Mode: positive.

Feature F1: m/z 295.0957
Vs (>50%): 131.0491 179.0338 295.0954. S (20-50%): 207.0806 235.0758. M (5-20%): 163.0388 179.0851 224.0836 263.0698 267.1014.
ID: Ion formula C18H15O4+; adduct and structure open. (p = 0.97). RT = 198 s.
Peaks: 131.0491 = C9H7O+ | 163.0388 = C9H7O3+ | 179.0338 = C9H7O4+ | 179.0851 = C14H11+ | 207.0806 = C15H11O+ | 235.0758 = C16H11O2+ | 263.0698 = C17H11O3+ | 267.1014 = C17H15O3+ | 295.0954 = precursor

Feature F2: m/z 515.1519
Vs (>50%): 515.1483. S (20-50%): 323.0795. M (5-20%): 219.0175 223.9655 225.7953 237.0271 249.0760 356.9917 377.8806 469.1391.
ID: No annotation. RT = 165 s

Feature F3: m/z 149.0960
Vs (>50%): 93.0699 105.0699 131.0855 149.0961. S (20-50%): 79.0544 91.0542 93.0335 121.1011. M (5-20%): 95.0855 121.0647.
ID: Ion formula C10H13O+; adduct and structure open. (p = 1.00). RT = 209 s.
Peaks: 79.0544 = C6H7+ | 91.0542 = C7H7+ | 93.0335 = C6H5O+ | 93.0699 = C7H9+ | 95.0855 = C7H11+ | 105.0699 = C8H9+ | 121.0647 = C8H9O+ | 121.1011 = C9H13+ | 131.0855 = C10H11+ | 149.0961 = precursor

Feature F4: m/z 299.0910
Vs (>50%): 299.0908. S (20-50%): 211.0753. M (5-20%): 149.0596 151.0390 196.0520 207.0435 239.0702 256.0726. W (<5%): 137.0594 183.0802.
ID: Ion formula C17H15O5+; adduct and structure open. Possibly formed in the source. (p = 1.00). RT = 158 s.
Peaks: 137.0594 = C8H9O2+ | 149.0596 = C9H9O2+ | 151.0390 = C8H7O3+ | 183.0802 = C13H11O+ | 196.0520 = C13H8O2+• | 211.0753 = C14H11O2+ | 239.0702 = C15H11O3+ | 256.0726 = C15H12O4+• | 299.0908 = precursor

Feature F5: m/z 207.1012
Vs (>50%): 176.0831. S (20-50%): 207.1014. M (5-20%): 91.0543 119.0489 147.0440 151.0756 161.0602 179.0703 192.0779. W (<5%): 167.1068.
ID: Ion formula C12H15O3+; adduct and structure open. (p = 1.00). RT = 207 s.
Peaks: 91.0543 = C7H7+ | 119.0489 = C8H7O+ | 147.0440 = C9H7O2+ | 151.0756 = C9H11O2+ | 161.0602 = C10H9O2+ | 176.0831 = C11H12O2+• | 179.0703 = C10H11O3+ | 207.1014 = precursor

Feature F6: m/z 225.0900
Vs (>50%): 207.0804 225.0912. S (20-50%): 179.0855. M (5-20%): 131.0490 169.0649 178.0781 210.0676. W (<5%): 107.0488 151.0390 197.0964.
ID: Likely formula C15H12O2 ([M+H]+, ion C15H13O2+). (p = 0.81). RT = 150 s.
Peaks: 107.0488 = C7H7O+ | 131.0490 = C9H7O+ | 169.0649 = C12H9O+ | 179.0855 = C14H11+ | 197.0964 = C14H13O+ | 207.0804 = C15H11O+ | 210.0676 = C14H10O2+• | 225.0912 = precursor

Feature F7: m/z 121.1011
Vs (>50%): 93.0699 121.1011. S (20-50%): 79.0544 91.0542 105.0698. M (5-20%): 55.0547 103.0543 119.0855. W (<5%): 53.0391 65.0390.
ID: Ion formula C9H13+; adduct and structure open. (p = 1.00) May be an in-source fragment of F3. RT = 209 s.
Peaks: 55.0547 = C4H7+ | 79.0544 = C6H7+ | 91.0542 = C7H7+ | 93.0699 = C7H9+ | 105.0698 = C8H9+ | 121.1011 = precursor

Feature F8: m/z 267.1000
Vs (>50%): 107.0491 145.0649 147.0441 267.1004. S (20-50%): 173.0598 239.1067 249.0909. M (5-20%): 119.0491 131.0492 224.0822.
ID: Ion formula C17H15O3+; adduct and structure open. (p = 1.00). RT = 150 s.
Peaks: 107.0491 = C7H7O+ | 119.0491 = C8H7O+ | 131.0492 = C9H7O+ | 145.0649 = C10H9O+ | 147.0441 = C9H7O2+ | 173.0598 = C11H9O2+ | 224.0822 = C15H12O2+• | 239.1067 = C16H15O2+ | 249.0909 = C17H13O2+ | 267.1004 = precursor

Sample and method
Source: Mus musculus
Acquired on: Q Exactive
Strain: C57BL/6N
Social defeat: SD
Latitude and longitude as deposited: 40.10 N, 107.25 W
Setting: chronic disruption of rhythms
Method: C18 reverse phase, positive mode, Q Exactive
Material: feces
Time: day -1
Treatment: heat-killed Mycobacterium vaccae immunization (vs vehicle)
Title: ONR Primary - Stool
Tags: GNPS, stool, sleep, metabolomics
MassIVE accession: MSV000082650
